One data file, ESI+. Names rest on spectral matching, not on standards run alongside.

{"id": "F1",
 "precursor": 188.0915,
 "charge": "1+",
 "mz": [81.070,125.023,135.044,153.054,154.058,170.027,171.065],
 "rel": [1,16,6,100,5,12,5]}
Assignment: Ion C8H14NO4+, likely [M+NH4]+ of C8H10O4; structure open. Likely class: Furans. Elutes at 1.6 min.
Peaks:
171.065 = C8H11O4+ loss of NH3
153.054 = C8H9O3+ loss of H2O + NH3
135.044 = C8H7O2+ loss of 2 H2O + NH3
125.023 = C6H5O3+ loss of C2H9NO

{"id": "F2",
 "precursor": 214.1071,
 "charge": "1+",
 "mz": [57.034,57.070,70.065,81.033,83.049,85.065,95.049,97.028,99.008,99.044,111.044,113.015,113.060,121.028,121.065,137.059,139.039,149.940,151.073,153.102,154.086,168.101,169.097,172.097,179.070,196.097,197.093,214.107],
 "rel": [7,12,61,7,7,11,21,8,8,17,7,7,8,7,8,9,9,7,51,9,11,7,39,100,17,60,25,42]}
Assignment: Ion formula C10H16NO4+; adduct and structure open. Elutes at 1.4 min.
Peaks:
214.107 = precursor
196.097 = C10H14NO3+ loss of H2O
179.070 = C10H11O3+ loss of H2O + NH3
172.097 = C8H14NO3+ loss of C2H2O
168.101 = C9H14NO2+ loss of CH2O2
154.086 = C8H12NO2+ loss of C2H4O2
139.039 = C7H7O3+ loss of C3H9NO
137.059 = C8H9O2+ loss of C2H7NO2
121.065 = C8H9O+ loss of C2H7NO3
121.028 = C7H5O2+ loss of C3H11NO2
113.060 = C6H9O2+ loss of C4H7NO2
111.044 = C6H7O2+ loss of C4H9NO2
99.044 = C5H7O2+ loss of C5H9NO2
99.008 = C4H3O3+ loss of C6H13NO
97.028 = C5H5O2+ loss of C5H11NO2
95.049 = C6H7O+ loss of C4H9NO3
85.065 = C5H9O+ loss of C5H7NO3
83.049 = C5H7O+ loss of C5H9NO3
81.033 = C5H5O+ loss of C5H11NO3
70.065 = C4H8N+ loss of C6H8O4
57.070 = C4H9+ loss of C6H7NO4
57.034 = C3H5O+ loss of C7H11NO3

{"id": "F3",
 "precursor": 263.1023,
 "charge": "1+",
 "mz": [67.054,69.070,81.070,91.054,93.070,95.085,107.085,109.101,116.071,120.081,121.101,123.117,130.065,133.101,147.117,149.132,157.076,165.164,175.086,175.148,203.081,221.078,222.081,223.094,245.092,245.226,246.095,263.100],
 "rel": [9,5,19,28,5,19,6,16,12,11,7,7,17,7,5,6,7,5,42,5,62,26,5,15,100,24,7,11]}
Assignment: Ion C13H15N2O4+, likely [M+H]+ of C13H14N2O4; structure open. Elutes at 1.8 min.
Peaks:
263.100 = precursor
245.092 = C13H13N2O3+ loss of H2O
203.081 = C11H11N2O2+ loss of C2H4O2
175.086 = C10H11N2O+ loss of C3H4O3
157.076 = C10H9N2+ loss of C3H6O4
147.117 = C11H15+ loss of C2N2O4
133.101 = C10H13+ loss of C3H2N2O4
130.065 = C9H8N+ loss of C4H7NO4
121.101 = C9H13+ loss of C4H2N2O4
120.081 = C8H10N+ loss of C5H5NO4
116.071 = C5H10NO2+ loss of C8H5NO2
107.085 = C8H11+ loss of C5H4N2O4
95.085 = C7H11+ loss of C6H4N2O4
93.070 = C7H9+ loss of C6H6N2O4
91.054 = C7H7+ loss of C6H8N2O4
81.070 = C6H9+ loss of C7H6N2O4
69.070 = C5H9+ loss of C8H6N2O4
67.054 = C5H7+ loss of C8H8N2O4
Ranked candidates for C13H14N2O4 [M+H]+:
O=C(O)CC1NC(=O)C(Cc2ccccc2)NC1=O: 0.46
something else: 0.54

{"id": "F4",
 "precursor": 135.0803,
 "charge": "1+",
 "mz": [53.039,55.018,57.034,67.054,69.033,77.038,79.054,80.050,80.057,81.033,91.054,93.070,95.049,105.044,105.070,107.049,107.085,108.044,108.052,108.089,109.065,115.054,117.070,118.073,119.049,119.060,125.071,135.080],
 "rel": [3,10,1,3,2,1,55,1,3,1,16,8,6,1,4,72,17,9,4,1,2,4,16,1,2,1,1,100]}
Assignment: Ion formula C9H11O+; adduct and structure open. Elutes at 1.5 min.
Peaks:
135.080 = precursor
117.070 = C9H9+ loss of H2O
107.085 = C8H11+ loss of CO
107.049 = C7H7O+ loss of C2H4
105.070 = C8H9+ loss of CH2O
95.049 = C6H7O+ loss of C3H4
93.070 = C7H9+ loss of C2H2O
91.054 = C7H7+ loss of C2H4O
79.054 = C6H7+ loss of C3H4O
67.054 = C5H7+ loss of C4H4O
55.018 = C3H3O+ loss of C6H8

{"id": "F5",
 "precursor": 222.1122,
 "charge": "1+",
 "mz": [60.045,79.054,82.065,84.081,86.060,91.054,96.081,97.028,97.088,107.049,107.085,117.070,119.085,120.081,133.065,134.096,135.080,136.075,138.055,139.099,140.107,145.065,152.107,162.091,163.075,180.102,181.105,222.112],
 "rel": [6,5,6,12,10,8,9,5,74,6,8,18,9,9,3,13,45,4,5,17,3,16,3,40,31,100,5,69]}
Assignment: Ion formula C12H16NO3+; adduct and structure open. Elutes at 1.6 min.
Peaks:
222.112 = precursor
180.102 = C10H14NO2+ loss of C2H2O
163.075 = C10H11O2+ loss of C2H5NO
162.091 = C10H12NO+ loss of C2H4O2
145.065 = C10H9O+ loss of C2H7NO2
138.055 = C7H8NO2+ loss of C5H8O
136.075 = C8H10NO+ loss of C4H6O2
135.080 = C9H11O+ loss of C3H5NO2
134.096 = C9H12N+ loss of C3H4O3
120.081 = C8H10N+ loss of C4H6O3
119.085 = C9H11+ loss of C3H5NO3
117.070 = C9H9+ loss of C3H7NO3
107.085 = C8H11+ loss of C4H5NO3
107.049 = C7H7O+ loss of C5H9NO2
97.028 = C5H5O2+ loss of C7H11NO
96.081 = C6H10N+ loss of C6H6O3
91.054 = C7H7+ loss of C5H9NO3
86.060 = C4H8NO+ loss of C8H8O2
84.081 = C5H10N+ loss of C7H6O3
82.065 = C5H8N+ loss of C7H8O3
79.054 = C6H7+ loss of C6H9NO3
60.045 = C2H6NO+ loss of C10H10O2

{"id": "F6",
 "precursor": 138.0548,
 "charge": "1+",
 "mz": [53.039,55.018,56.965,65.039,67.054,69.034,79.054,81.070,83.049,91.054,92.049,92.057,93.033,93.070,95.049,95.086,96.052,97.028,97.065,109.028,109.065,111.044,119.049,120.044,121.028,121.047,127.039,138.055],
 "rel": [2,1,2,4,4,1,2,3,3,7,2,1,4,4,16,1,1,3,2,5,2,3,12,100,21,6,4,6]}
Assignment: Ion formula C7H8NO2+; adduct and structure open. Elutes at 1.8 min.
Peaks:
138.055 = precursor
121.028 = C7H5O2+ loss of NH3
120.044 = C7H6NO+ loss of H2O
109.028 = C6H5O2+ loss of CH3N
95.049 = C6H7O+ loss of HNCO

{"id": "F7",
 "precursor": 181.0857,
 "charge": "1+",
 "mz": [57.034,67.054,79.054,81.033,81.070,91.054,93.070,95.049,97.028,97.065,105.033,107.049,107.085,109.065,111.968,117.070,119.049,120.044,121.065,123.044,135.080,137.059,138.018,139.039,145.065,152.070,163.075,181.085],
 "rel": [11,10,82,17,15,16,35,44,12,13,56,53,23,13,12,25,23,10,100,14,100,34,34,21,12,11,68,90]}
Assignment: Ion formula C10H13O3+; adduct and structure open. Elutes at 1.3 min.
Peaks:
181.085 = precursor
163.075 = C10H11O2+ loss of H2O
145.065 = C10H9O+ loss of 2 H2O
139.039 = C7H7O3+ loss of C3H6
137.059 = C8H9O2+ loss of C2H4O
135.080 = C9H11O+ loss of CH2O2
123.044 = C7H7O2+ loss of C3H6O
121.065 = C8H9O+ loss of C2H4O2
119.049 = C8H7O+ loss of C2H6O2
117.070 = C9H9+ loss of CH2O2 + H2O
109.065 = C7H9O+ loss of C3H4O2
107.085 = C8H11+ loss of C2H2O3
107.049 = C7H7O+ loss of C3H6O2
105.033 = C7H5O+ loss of C3H8O2
97.065 = C6H9O+ loss of C4H4O2
97.028 = C5H5O2+ loss of C5H8O
95.049 = C6H7O+ loss of C4H6O2
93.070 = C7H9+ loss of C3H4O3
91.054 = C7H7+ loss of C3H6O3
81.070 = C6H9+ loss of C4H4O3
81.033 = C5H5O+ loss of C5H8O2
79.054 = C6H7+ loss of C4H6O3
67.054 = C5H7+ loss of C5H6O3
57.034 = C3H5O+ loss of C7H8O2

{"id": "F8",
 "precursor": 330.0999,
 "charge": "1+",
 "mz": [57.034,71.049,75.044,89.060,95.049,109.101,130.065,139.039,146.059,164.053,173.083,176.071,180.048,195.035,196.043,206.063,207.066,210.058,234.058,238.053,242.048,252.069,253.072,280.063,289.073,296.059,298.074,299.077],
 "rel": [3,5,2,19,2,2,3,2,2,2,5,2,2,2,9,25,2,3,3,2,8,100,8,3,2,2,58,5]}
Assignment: Ion C14H20NO6S+, likely [M+H]+ of C14H19NO6S; structure open. Elutes at 1.6 min.
Peaks:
298.074 = C13H16NO5S+ loss of CH4O
252.069 = C12H14NO3S+ loss of C2H6O3
242.048 = C10H12NO4S+ loss of C4H8O2
206.063 = C11H12NOS+ loss of C3H8O5
196.043 = C9H10NO2S+ loss of C5H10O4
89.060 = C4H9O2+
71.049 = C4H7O+

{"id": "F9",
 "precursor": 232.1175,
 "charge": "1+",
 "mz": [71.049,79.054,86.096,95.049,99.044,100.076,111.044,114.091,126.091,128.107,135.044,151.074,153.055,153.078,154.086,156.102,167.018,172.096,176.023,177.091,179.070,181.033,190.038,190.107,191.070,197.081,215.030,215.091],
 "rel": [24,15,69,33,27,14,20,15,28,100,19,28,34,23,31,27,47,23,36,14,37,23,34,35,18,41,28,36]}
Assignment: Ion formula C10H18NO5+; adduct and structure open. Elutes at 1.5 min.
Peaks:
215.091 = C10H15O5+ loss of NH3
197.081 = C10H13O4+ loss of H2O + NH3
190.107 = C8H16NO4+ loss of C2H2O
179.070 = C10H11O3+ loss of 2 H2O + NH3
172.096 = C8H14NO3+ loss of C2H4O2
156.102 = C8H14NO2+ loss of C2H4O3
154.086 = C8H12NO2+ loss of C2H6O3
153.078 = C8H11NO2+•
153.055 = C8H9O3+ loss of C2H9NO2
151.074 = C9H11O2+ loss of CH7NO3
135.044 = C8H7O2+ loss of C2H11NO3
111.044 = C6H7O2+ loss of C4H11NO3
99.044 = C5H7O2+ loss of C5H11NO3
95.049 = C6H7O+ loss of C4H11NO4
79.054 = C6H7+ loss of C4H11NO5
71.049 = C4H7O+ loss of C6H11NO4

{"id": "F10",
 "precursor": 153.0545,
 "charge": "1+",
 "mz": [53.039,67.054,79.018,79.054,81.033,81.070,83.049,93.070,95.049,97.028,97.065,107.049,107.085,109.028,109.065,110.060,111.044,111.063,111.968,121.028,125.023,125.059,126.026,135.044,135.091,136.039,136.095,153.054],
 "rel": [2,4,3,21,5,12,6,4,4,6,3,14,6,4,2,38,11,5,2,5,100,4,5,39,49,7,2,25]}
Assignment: Ion formula C8H9O3+; adduct and structure open. Elutes at 1.4 min.
Peaks:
153.054 = precursor
135.044 = C8H7O2+ loss of H2O
125.023 = C6H5O3+ loss of C2H4
121.028 = C7H5O2+ loss of CH4O
111.044 = C6H7O2+ loss of C2H2O
109.028 = C6H5O2+ loss of C2H4O
107.049 = C7H7O+ loss of CH2O2
97.028 = C5H5O2+ loss of C3H4O
95.049 = C6H7O+ loss of C2H2O2
83.049 = C5H7O+ loss of C3H2O2
81.070 = C6H9+ loss of C2O3
81.033 = C5H5O+ loss of C3H4O2
79.054 = C6H7+ loss of C2H2O3

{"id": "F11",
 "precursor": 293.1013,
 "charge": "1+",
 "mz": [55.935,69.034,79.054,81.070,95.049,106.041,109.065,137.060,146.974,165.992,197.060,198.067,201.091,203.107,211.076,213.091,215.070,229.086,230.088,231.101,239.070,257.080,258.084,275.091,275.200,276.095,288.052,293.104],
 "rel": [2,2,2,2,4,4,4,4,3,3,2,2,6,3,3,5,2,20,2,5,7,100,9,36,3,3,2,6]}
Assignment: C15H16O6, [M+H]+: Altenuene or an isomer (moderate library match). O=C1OC2(C)CC(O)C(O)C=C2c2cc(OC)cc(O)c21. (Organoheterocyclic compounds > Benzopyrans). Elutes at 1.3 min.
Peaks:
293.104 = precursor
275.091 = C15H15O5+ loss of H2O
257.080 = C15H13O4+ loss of 2 H2O
239.070 = C15H11O3+ loss of 3 H2O
231.101 = C14H15O3+ loss of CH2O3
229.086 = C14H13O3+ loss of CH2O2 + H2O
215.070 = C13H11O3+ loss of C2H6O3
213.091 = C14H13O2+ loss of CH4O4
211.076 = C14H11O2+ loss of CH6O4
203.107 = C13H15O2+ loss of C2H2O4
201.091 = C13H13O2+ loss of C2H4O4
197.060 = C13H9O2+ loss of C2H8O4
69.034 = C4H5O+

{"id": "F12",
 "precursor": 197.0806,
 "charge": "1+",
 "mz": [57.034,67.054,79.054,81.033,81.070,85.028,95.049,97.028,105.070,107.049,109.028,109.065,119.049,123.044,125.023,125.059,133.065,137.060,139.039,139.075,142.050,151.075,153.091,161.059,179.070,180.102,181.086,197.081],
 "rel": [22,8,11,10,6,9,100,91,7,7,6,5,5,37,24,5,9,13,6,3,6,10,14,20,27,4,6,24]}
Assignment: Ion formula C10H13O4+; adduct and structure open. Elutes at 1.9 min.
Peaks:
197.081 = precursor
179.070 = C10H11O3+ loss of H2O
161.059 = C10H9O2+ loss of 2 H2O
153.091 = C9H13O2+ loss of CO2
151.075 = C9H11O2+ loss of CH2O2
139.039 = C7H7O3+ loss of C3H6O
137.060 = C8H9O2+ loss of C2H4O2
133.065 = C9H9O+ loss of CH2O2 + H2O
125.059 = C7H9O2+ loss of C3H4O2
125.023 = C6H5O3+ loss of C4H8O
123.044 = C7H7O2+ loss of C3H6O2
119.049 = C8H7O+ loss of C2H6O3
109.065 = C7H9O+ loss of C3H4O3
109.028 = C6H5O2+ loss of C4H8O2
107.049 = C7H7O+ loss of C3H6O3
105.070 = C8H9+ loss of C2H4O4
97.028 = C5H5O2+ loss of C5H8O2
95.049 = C6H7O+ loss of C4H6O3
85.028 = C4H5O2+ loss of C6H8O2
81.070 = C6H9+ loss of C4H4O4
81.033 = C5H5O+ loss of C5H8O3
79.054 = C6H7+ loss of C4H6O4
67.054 = C5H7+ loss of C5H6O4
57.034 = C3H5O+ loss of C7H8O3

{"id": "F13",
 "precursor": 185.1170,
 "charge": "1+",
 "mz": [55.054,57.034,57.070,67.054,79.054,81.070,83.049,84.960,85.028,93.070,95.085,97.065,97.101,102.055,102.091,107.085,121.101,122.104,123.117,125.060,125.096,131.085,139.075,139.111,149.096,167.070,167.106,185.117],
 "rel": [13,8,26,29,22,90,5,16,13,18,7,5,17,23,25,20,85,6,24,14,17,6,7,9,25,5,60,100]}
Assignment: Ion C10H17O3+, likely [M+H]+ of C10H16O3; structure open. Elutes at 1.6 min.
Peaks:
185.117 = precursor
167.106 = C10H15O2+ loss of H2O
149.096 = C10H13O+ loss of 2 H2O
139.111 = C9H15O+ loss of CH2O2
139.075 = C8H11O2+ loss of C2H6O
131.085 = C10H11+ loss of 3 H2O
125.096 = C8H13O+ loss of C2H4O2
125.060 = C7H9O2+ loss of C3H8O
123.117 = C9H15+ loss of CH2O3
121.101 = C9H13+ loss of CH2O2 + H2O
107.085 = C8H11+ loss of C2H6O3
97.101 = C7H13+ loss of C3H4O3
97.065 = C6H9O+ loss of C4H8O2
95.085 = C7H11+ loss of C3H6O3
93.070 = C7H9+ loss of C3H8O3
85.028 = C4H5O2+ loss of C6H12O
83.049 = C5H7O+ loss of C5H10O2
81.070 = C6H9+ loss of C4H8O3
79.054 = C6H7+ loss of C4H10O3
67.054 = C5H7+ loss of C5H10O3
57.070 = C4H9+ loss of C6H8O3
57.034 = C3H5O+ loss of C7H12O2
55.054 = C4H7+ loss of C6H10O3

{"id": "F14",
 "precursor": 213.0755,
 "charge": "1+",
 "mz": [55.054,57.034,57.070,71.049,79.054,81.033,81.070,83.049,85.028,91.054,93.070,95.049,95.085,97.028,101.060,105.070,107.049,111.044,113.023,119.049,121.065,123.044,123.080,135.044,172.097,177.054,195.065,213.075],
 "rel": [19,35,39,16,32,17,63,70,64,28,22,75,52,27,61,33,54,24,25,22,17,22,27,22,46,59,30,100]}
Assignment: Ion formula C10H13O5+; adduct and structure open. Elutes at 1.8 min.
Peaks:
213.075 = precursor
195.065 = C10H11O4+ loss of H2O
177.054 = C10H9O3+ loss of 2 H2O
135.044 = C8H7O2+ loss of C2H6O3
123.080 = C8H11O+ loss of C2H2O4
123.044 = C7H7O2+ loss of C3H6O3
121.065 = C8H9O+ loss of C2H4O4
119.049 = C8H7O+ loss of C2H6O4
113.023 = C5H5O3+ loss of C5H8O2
111.044 = C6H7O2+ loss of C4H6O3
107.049 = C7H7O+ loss of C3H6O4
105.070 = C8H9+ loss of C2H4O5
101.060 = C5H9O2+ loss of C5H4O3
97.028 = C5H5O2+ loss of C5H8O3
95.085 = C7H11+ loss of C3H2O5
95.049 = C6H7O+ loss of C4H6O4
93.070 = C7H9+ loss of C3H4O5
91.054 = C7H7+ loss of C3H6O5
85.028 = C4H5O2+ loss of C6H8O3
83.049 = C5H7O+ loss of C5H6O4
81.070 = C6H9+ loss of C4H4O5
81.033 = C5H5O+ loss of C5H8O4
79.054 = C6H7+ loss of C4H6O5
71.049 = C4H7O+ loss of C6H6O4
57.070 = C4H9+ loss of C6H4O5
57.034 = C3H5O+ loss of C7H8O4
55.054 = C4H7+ loss of C6H6O5

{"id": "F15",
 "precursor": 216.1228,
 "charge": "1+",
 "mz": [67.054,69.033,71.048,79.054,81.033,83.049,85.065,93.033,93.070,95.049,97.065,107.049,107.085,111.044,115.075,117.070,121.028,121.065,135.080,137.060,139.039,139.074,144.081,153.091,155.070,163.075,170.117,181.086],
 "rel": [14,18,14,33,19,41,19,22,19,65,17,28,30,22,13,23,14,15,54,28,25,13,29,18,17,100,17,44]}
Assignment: Ion formula C10H18NO4+; adduct and structure open. Elutes at 1.7 min.
Peaks:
181.086 = C10H13O3+ loss of H2O + NH3
170.117 = C9H16NO2+ loss of CH2O2
163.075 = C10H11O2+ loss of 2 H2O + NH3
155.070 = C8H11O3+ loss of C2H7NO
153.091 = C9H13O2+ loss of CH5NO2
139.039 = C7H7O3+ loss of C3H11NO
137.060 = C8H9O2+ loss of C2H9NO2
135.080 = C9H11O+ loss of CH7NO3
121.065 = C8H9O+ loss of C2H9NO3
121.028 = C7H5O2+ loss of C3H13NO2
117.070 = C9H9+ loss of CH9NO4
115.075 = C6H11O2+ loss of C4H7NO2
111.044 = C6H7O2+ loss of C4H11NO2
107.085 = C8H11+ loss of C2H7NO4
107.049 = C7H7O+ loss of C3H11NO3
97.065 = C6H9O+ loss of C4H9NO3
95.049 = C6H7O+ loss of C4H11NO3
93.070 = C7H9+ loss of C3H9NO4
93.033 = C6H5O+ loss of C4H13NO3
85.065 = C5H9O+ loss of C5H9NO3
83.049 = C5H7O+ loss of C5H11NO3
81.033 = C5H5O+ loss of C5H13NO3
79.054 = C6H7+ loss of C4H11NO4
71.048 = C4H7O+ loss of C6H11NO3
69.033 = C4H5O+ loss of C6H13NO3
67.054 = C5H7+ loss of C5H11NO4

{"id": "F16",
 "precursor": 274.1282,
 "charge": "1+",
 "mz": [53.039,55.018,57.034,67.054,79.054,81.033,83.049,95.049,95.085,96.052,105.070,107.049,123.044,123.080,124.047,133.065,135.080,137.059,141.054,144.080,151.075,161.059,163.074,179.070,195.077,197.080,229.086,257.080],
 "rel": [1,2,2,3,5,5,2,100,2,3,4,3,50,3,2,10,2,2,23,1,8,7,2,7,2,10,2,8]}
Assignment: Ion C12H20NO6+, likely [M+NH4]+ of C12H16O6; structure open. Elutes at 1.6 min.
Peaks:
197.080 = C10H13O4+ loss of C2H7NO2
179.070 = C10H11O3+ loss of C2H9NO3
161.059 = C10H9O2+ loss of C2H11NO4
151.075 = C9H11O2+ loss of C3H9NO4
141.054 = C7H9O3+ loss of C5H11NO3
133.065 = C9H9O+ loss of C3H11NO5
123.044 = C7H7O2+ loss of C5H13NO4
105.070 = C8H9+ loss of C4H11NO6
95.049 = C6H7O+ loss of C6H13NO5
81.033 = C5H5O+ loss of C7H15NO5
79.054 = C6H7+ loss of C6H13NO6

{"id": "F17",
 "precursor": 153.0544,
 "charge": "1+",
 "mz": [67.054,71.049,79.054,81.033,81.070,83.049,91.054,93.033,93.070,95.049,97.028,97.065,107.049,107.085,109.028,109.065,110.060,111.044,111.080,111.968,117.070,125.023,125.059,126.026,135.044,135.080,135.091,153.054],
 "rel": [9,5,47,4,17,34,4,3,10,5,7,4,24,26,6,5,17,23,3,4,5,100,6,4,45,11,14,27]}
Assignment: Ion formula C8H9O3+; adduct and structure open. Elutes at 1.7 min.
Peaks:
153.054 = precursor
135.044 = C8H7O2+ loss of H2O
125.059 = C7H9O2+ loss of CO
125.023 = C6H5O3+ loss of C2H4
111.044 = C6H7O2+ loss of C2H2O
109.065 = C7H9O+ loss of CO2
109.028 = C6H5O2+ loss of C2H4O
107.049 = C7H7O+ loss of CH2O2
97.028 = C5H5O2+ loss of C3H4O
95.049 = C6H7O+ loss of C2H2O2
83.049 = C5H7O+ loss of C3H2O2
81.070 = C6H9+ loss of C2O3
81.033 = C5H5O+ loss of C3H4O2
79.054 = C6H7+ loss of C2H2O3
71.049 = C4H7O+ loss of C4H2O2
67.054 = C5H7+ loss of C3H2O3

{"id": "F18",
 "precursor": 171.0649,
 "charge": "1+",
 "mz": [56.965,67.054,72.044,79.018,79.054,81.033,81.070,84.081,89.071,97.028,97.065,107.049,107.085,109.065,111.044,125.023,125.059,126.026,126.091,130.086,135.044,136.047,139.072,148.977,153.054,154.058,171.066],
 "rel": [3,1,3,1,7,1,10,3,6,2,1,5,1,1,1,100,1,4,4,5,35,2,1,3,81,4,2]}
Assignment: Ion C8H11O4+, likely [M+H]+ of C8H10O4; structure open. Elutes at 1.6 min.
Peaks:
171.066 = precursor
153.054 = C8H9O3+ loss of H2O
135.044 = C8H7O2+ loss of 2 H2O
125.023 = C6H5O3+ loss of C2H6O
107.049 = C7H7O+ loss of CH2O2 + H2O
81.070 = C6H9+ loss of C2H2O4
79.054 = C6H7+ loss of C2H4O4

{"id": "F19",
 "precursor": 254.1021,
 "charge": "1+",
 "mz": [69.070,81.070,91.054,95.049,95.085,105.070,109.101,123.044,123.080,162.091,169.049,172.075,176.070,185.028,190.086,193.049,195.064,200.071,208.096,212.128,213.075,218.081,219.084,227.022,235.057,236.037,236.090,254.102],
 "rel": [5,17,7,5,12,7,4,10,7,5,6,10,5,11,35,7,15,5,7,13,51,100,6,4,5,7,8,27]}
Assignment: Ion formula C12H16NO5+; adduct and structure open. Elutes at 1.8 min.
Peaks:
254.102 = precursor
236.090 = C12H14NO4+ loss of H2O
218.081 = C12H12NO3+ loss of 2 H2O
213.075 = C10H13O5+ loss of C2H3N
208.096 = C11H14NO3+ loss of CH2O2
200.071 = C12H10NO2+ loss of 3 H2O
195.064 = C10H11O4+ loss of C2H5NO
193.049 = C10H9O4+ loss of C2H7NO
190.086 = C11H12NO2+ loss of CH2O2 + H2O
176.070 = C10H10NO2+ loss of C2H6O3
172.075 = C11H10NO+ loss of CH6O4
169.049 = C8H9O4+ loss of C4H7NO
162.091 = C10H12NO+ loss of C2H4O4
123.080 = C8H11O+ loss of C4H5NO4
123.044 = C7H7O2+ loss of C5H9NO3
105.070 = C8H9+ loss of C4H7NO5
95.085 = C7H11+ loss of C5H5NO5
95.049 = C6H7O+ loss of C6H9NO4
91.054 = C7H7+ loss of C5H9NO5
81.070 = C6H9+ loss of C6H7NO5
69.070 = C5H9+ loss of C7H7NO5

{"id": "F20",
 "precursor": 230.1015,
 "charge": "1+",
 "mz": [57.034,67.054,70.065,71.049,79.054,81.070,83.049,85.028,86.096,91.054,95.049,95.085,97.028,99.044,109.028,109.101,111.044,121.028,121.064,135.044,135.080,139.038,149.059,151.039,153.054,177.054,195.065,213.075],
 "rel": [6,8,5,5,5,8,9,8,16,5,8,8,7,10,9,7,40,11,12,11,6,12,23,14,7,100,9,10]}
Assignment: Ion formula C10H16NO5+; adduct and structure open. Elutes at 1.8 min.
Peaks:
213.075 = C10H13O5+ loss of NH3
195.065 = C10H11O4+ loss of H2O + NH3
177.054 = C10H9O3+ loss of 2 H2O + NH3
153.054 = C8H9O3+ loss of C2H7NO2
151.039 = C8H7O3+ loss of C2H9NO2
149.059 = C9H9O2+ loss of CH7NO3
139.038 = C7H7O3+ loss of C3H9NO2
135.080 = C9H11O+ loss of CH5NO4
135.044 = C8H7O2+ loss of C2H9NO3
121.064 = C8H9O+ loss of C2H7NO4
121.028 = C7H5O2+ loss of C3H11NO3
111.044 = C6H7O2+ loss of C4H9NO3
109.101 = C8H13+ loss of C2H3NO5
109.028 = C6H5O2+ loss of C4H11NO3
99.044 = C5H7O2+ loss of C5H9NO3
97.028 = C5H5O2+ loss of C5H11NO3
95.085 = C7H11+ loss of C3H5NO5
95.049 = C6H7O+ loss of C4H9NO4
91.054 = C7H7+ loss of C3H9NO5
85.028 = C4H5O2+ loss of C6H11NO3
83.049 = C5H7O+ loss of C5H9NO4
81.070 = C6H9+ loss of C4H7NO5
79.054 = C6H7+ loss of C4H9NO5
71.049 = C4H7O+ loss of C6H9NO4
67.054 = C5H7+ loss of C5H9NO5
57.034 = C3H5O+ loss of C7H11NO4

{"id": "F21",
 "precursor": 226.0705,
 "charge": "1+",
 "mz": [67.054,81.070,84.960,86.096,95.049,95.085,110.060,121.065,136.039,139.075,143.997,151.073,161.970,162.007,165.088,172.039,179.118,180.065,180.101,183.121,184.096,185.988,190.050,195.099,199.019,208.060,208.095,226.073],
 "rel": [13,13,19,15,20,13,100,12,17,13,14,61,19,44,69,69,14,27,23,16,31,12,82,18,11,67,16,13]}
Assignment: Ion C10H12NO5+, likely [M+H]+ of C10H11NO5; structure open. Elutes at 1.8 min.
Peaks:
226.073 = precursor
208.060 = C10H10NO4+ loss of H2O
190.050 = C10H8NO3+ loss of 2 H2O
180.065 = C9H10NO3+ loss of CH2O2
172.039 = C10H6NO2+ loss of 3 H2O
139.075 = C8H11O2+ loss of C2HNO3
136.039 = C7H6NO2+ loss of C3H6O3
121.065 = C8H9O+ loss of C2H3NO4
110.060 = C6H8NO+ loss of C4H4O4
95.085 = C7H11+ loss of C3HNO5
95.049 = C6H7O+ loss of C4H5NO4
81.070 = C6H9+ loss of C4H3NO5
67.054 = C5H7+ loss of C5H5NO5
Ranked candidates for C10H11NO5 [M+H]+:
O=C(O)CC(O)C(=O)Nc1ccccc1O (in silico): 0.07
O=C(CC(O)C(=O)O)Nc1ccccc1O (in silico): 0.03
something else: 0.90

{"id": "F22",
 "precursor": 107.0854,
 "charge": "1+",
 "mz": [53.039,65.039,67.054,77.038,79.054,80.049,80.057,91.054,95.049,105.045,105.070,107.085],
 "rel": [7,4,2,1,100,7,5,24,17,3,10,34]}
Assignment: Tentative composition C8H11+. Elutes at 1.6 min.
Peaks:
107.085 = precursor
91.054 = C7H7+ loss of CH4
79.054 = C6H7+ loss of C2H4
65.039 = C5H5+ loss of C3H6
53.039 = C4H5+ loss of C4H6

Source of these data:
Species: Alternaria
Instrument: Q Exactive
Method: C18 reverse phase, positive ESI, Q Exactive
Extract: ethyl acetate
Material: fungal culture extract
Time: 3 weeks
Dataset: Chemical and Genetic Fungal Diversity
